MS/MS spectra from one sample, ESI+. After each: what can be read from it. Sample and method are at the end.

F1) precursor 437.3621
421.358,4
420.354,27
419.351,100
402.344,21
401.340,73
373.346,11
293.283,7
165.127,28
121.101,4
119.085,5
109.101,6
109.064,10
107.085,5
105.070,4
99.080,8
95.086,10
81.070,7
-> C27H49O4+; most likely C27H48O4 as [M+H]+. No structure assigned. Retention 946 s.
Assigned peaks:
m/z 419.351 C27H47O3+ (H2O lost)
m/z 401.340 C27H45O2+ (2 H2O lost)
m/z 373.346 C26H45O+ (CH2O2 + H2O lost)
m/z 293.283 C20H37O+ (C7H12O3 lost)
m/z 165.127 C11H17O+
m/z 119.085 C9H11+
m/z 109.101 C8H13+
m/z 109.064 C7H9O+
m/z 107.085 C8H11+
m/z 105.070 C8H9+
m/z 99.080 C6H11O+
m/z 95.086 C7H11+
m/z 81.070 C6H9+

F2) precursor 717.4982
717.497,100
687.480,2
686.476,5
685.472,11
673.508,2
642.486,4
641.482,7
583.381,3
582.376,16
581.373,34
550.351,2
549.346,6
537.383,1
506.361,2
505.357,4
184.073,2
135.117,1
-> Not annotated. Retention 956 s.

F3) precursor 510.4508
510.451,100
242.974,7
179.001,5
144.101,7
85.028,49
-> Composition C31H60NO4+; not identified further. Retention 958 s.
Assigned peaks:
m/z 510.451 C31H60NO4+ (precursor)
m/z 144.101 C7H14NO2+
m/z 85.028 C4H5O2+

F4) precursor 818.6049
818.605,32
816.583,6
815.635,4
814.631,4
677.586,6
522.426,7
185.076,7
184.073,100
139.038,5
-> Composition C48H85NO7P+; not identified further. Retention 981 s.
Assigned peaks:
m/z 818.605 C48H85NO7P+ (precursor)
m/z 677.586 C46H77O3+ (C2H8NO4P lost)
m/z 522.426 C28H61NO5P+
m/z 184.073 C5H15NO4P+
m/z 139.038 C7H7O3+

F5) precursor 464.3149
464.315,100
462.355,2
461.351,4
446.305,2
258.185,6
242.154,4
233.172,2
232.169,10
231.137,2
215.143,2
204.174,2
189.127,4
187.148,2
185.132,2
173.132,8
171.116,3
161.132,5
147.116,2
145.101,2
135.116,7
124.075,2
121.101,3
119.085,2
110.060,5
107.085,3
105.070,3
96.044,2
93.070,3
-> Composition C30H42NO3+; not identified further. Retention 998 s.
Assigned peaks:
m/z 464.315 C30H42NO3+ (precursor)
m/z 446.305 C30H40NO2+ (H2O lost)
m/z 258.185 C17H24NO+
m/z 242.154 C16H20NO+
m/z 232.169 C15H22NO+
m/z 231.137 C15H19O2+
m/z 215.143 C15H19O+
m/z 204.174 C14H22N+
m/z 189.127 C13H17O+
m/z 187.148 C14H19+
m/z 185.132 C14H17+
m/z 173.132 C13H17+
m/z 171.116 C13H15+
m/z 161.132 C12H17+
m/z 147.116 C11H15+
m/z 145.101 C11H13+
m/z 124.075 C7H10NO+
m/z 119.085 C9H11+
m/z 110.060 C6H8NO+
m/z 107.085 C8H11+
m/z 105.070 C8H9+
m/z 96.044 C5H6NO+
m/z 93.070 C7H9+

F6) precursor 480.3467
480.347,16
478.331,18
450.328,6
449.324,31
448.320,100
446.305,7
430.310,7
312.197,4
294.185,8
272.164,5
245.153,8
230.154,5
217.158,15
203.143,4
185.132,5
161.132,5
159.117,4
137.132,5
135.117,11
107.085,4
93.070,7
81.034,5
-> C31H46NO3+; most likely C31H45NO3 as [M+H]+. No structure assigned. Retention 1006 s.
Assigned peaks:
m/z 480.347 C31H46NO3+ (precursor)
m/z 448.320 C30H42NO2+ (CH4O lost)
m/z 446.305 C30H40NO2+ (CH6O lost)
m/z 430.310 C30H40NO+ (CH6O2 lost)
m/z 312.197 C20H26NO2+ (C11H20O lost)
m/z 294.185 C20H24NO+ (C11H22O2 lost)
m/z 272.164 C17H22NO2+
m/z 245.153 C16H21O2+
m/z 230.154 C15H20NO+
m/z 217.158 C15H21O+
m/z 203.143 C14H19O+
m/z 185.132 C14H17+
m/z 161.132 C12H17+
m/z 159.117 C12H15+
m/z 137.132 C10H17+
m/z 107.085 C8H11+
m/z 93.070 C7H9+
m/z 81.034 C5H5O+

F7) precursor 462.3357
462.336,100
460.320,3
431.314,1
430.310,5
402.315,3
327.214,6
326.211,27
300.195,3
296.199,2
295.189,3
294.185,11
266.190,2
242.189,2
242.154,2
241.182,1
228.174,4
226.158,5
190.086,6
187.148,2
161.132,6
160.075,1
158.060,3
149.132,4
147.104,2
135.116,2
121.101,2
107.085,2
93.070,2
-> C31H44NO2+; most likely C31H43NO2 as [M+H]+. No structure assigned. Retention 1007 s.
Assigned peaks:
m/z 462.336 C31H44NO2+ (precursor)
m/z 430.310 C30H40NO+ (CH4O lost)
m/z 402.315 C29H40N+ (C2H4O2 lost)
m/z 326.211 C21H28NO2+ (C10H16 lost)
m/z 300.195 C19H26NO2+ (C12H18 lost)
m/z 294.185 C20H24NO+ (C11H20O lost)
m/z 266.190 C19H24N+ (C12H20O2 lost)
m/z 242.189 C17H24N+
m/z 242.154 C16H20NO+
m/z 228.174 C16H22N+
m/z 226.158 C16H20N+
m/z 190.086 C11H12NO2+
m/z 187.148 C14H19+
m/z 161.132 C12H17+
m/z 160.075 C10H10NO+
m/z 158.060 C10H8NO+
m/z 149.132 C11H17+
m/z 107.085 C8H11+
m/z 93.070 C7H9+

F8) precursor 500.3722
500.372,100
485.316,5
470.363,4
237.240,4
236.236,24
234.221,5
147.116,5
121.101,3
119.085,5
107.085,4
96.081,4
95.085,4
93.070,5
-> Tentative composition C31H50NO4+. Retention 1011 s.
Assigned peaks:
m/z 500.372 C31H50NO4+ (precursor)
m/z 470.363 C30H48NO3+ (CH2O lost)
m/z 236.236 C16H30N+
m/z 234.221 C16H28N+
m/z 147.116 C11H15+
m/z 119.085 C9H11+
m/z 107.085 C8H11+
m/z 96.081 C6H10N+
m/z 95.085 C7H11+
m/z 93.070 C7H9+

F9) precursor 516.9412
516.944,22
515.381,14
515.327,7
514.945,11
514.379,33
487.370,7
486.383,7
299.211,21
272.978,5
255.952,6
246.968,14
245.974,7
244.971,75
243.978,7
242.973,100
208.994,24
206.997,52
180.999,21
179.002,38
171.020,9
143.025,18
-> Unassigned. Retention 1017 s.

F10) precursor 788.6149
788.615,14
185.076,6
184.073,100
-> Fragments are those of a phosphatidylcholine. Mass fits PC 36:1, C44H86NO8P, as [M+H]+. Retention 1030 s.
Assigned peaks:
m/z 788.615 C44H87NO8P+ (precursor)
m/z 184.073 C5H15NO4P+

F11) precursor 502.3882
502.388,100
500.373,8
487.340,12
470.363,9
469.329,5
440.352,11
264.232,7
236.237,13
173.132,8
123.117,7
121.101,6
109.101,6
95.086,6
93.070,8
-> Composition C31H52NO4+; not identified further. Retention 1035 s.
Assigned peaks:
m/z 502.388 C31H52NO4+ (precursor)
m/z 470.363 C30H48NO3+ (CH4O lost)
m/z 440.352 C29H46NO2+ (C2H6O2 lost)
m/z 264.232 C17H30NO+
m/z 236.237 C16H30N+
m/z 173.132 C13H17+
m/z 123.117 C9H15+
m/z 109.101 C8H13+
m/z 95.086 C7H11+
m/z 93.070 C7H9+

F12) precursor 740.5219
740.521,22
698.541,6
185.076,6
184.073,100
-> Composition C41H75NO8P+; not identified further. Retention 1036 s.
Assigned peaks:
m/z 740.521 C41H75NO8P+ (precursor)
m/z 184.073 C5H15NO4P+

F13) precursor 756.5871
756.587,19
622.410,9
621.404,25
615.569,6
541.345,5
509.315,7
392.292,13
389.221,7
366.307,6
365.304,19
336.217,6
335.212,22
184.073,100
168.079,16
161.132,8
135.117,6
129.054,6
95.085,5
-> Composition C43H83NO7P+; not identified further. Class: Glycerophospholipids. Retention 1042 s.
Assigned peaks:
m/z 756.587 C43H83NO7P+ (precursor)
m/z 615.569 C41H75O3+ (C2H8NO4P lost)
m/z 392.292 C20H43NO4P+
m/z 365.304 C23H41O3+
m/z 184.073 C5H15NO4P+
m/z 168.079 C5H15NO3P+
m/z 161.132 C12H17+
m/z 129.054 C6H9O3+
m/z 95.085 C7H11+

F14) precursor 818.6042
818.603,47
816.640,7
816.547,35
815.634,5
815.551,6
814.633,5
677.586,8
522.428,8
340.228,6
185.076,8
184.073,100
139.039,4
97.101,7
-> Composition C48H85NO7P+; not identified further. Class: Glycerophospholipids. Retention 1043 s.
Assigned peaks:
m/z 818.603 C48H85NO7P+ (precursor)
m/z 677.586 C46H77O3+ (C2H8NO4P lost)
m/z 340.228 C22H30NO2+
m/z 184.073 C5H15NO4P+
m/z 139.039 C7H7O3+
m/z 97.101 C7H13+

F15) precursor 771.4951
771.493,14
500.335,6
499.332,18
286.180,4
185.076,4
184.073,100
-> Unassigned. Retention 1055 s.

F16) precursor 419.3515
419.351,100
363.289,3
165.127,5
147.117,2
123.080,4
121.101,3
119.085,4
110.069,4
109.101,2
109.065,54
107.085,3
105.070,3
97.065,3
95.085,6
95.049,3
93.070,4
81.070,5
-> Composition C27H47O3+; not identified further. Retention 1058 s.
Assigned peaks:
m/z 419.351 C27H47O3+ (precursor)
m/z 363.289 C23H39O3+ (C4H8 lost)
m/z 165.127 C11H17O+
m/z 147.117 C11H15+
m/z 123.080 C8H11O+
m/z 119.085 C9H11+
m/z 109.101 C8H13+
m/z 109.065 C7H9O+
m/z 107.085 C8H11+
m/z 105.070 C8H9+
m/z 97.065 C6H9O+
m/z 95.085 C7H11+
m/z 95.049 C6H7O+
m/z 93.070 C7H9+
m/z 81.070 C6H9+

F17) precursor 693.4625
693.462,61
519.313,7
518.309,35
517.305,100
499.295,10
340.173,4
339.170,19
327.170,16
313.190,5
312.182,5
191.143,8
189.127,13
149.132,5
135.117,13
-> Unassigned. Retention 1061 s.

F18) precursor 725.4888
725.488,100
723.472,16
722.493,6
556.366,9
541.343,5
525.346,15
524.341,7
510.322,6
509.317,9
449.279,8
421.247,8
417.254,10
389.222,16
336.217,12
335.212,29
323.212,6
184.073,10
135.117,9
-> No confident match or formula. Retention 1062 s.

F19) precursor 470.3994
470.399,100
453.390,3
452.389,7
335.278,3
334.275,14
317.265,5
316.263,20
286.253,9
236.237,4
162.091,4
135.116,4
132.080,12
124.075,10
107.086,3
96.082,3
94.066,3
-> Level 4: C31H51NO2 | [M+H]+. Retention 1076 s.
Assigned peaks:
m/z 470.399 C31H52NO2+ (precursor)
m/z 452.389 C31H50NO+ (H2O lost)
m/z 334.275 C21H36NO2+ (C10H16 lost)
m/z 316.263 C21H34NO+ (C10H18O lost)
m/z 286.253 C20H32N+ (C11H20O2 lost)
m/z 236.237 C16H30N+
m/z 162.091 C10H12NO+
m/z 132.080 C9H10N+
m/z 124.075 C7H10NO+
m/z 107.086 C8H11+
m/z 96.082 C6H10N+
m/z 94.066 C6H8N+

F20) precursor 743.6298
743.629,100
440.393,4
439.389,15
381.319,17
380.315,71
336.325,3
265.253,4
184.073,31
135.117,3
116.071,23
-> Not annotated. Retention 1094 s.

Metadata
Source: Dysidea (sponge)
Preparation in this study: Freeze-dried sponge tissue extracted in dichloromethane-methanol 1:1, resuspended in methanol; C18 reversed-phase UPLC, Bruker ImpactII Qq-TOF, positive ESI, data-dependent MS/MS.
Study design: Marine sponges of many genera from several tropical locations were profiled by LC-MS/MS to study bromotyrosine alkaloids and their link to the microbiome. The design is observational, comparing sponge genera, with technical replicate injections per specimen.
Setting: Solomon Islands
Method: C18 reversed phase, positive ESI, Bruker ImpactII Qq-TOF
Material: frozen sponge tissue
Extract: dichloromethane-methanol (1:1)
Dataset: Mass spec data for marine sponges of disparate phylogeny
Tags: Marine sponge, Natural products
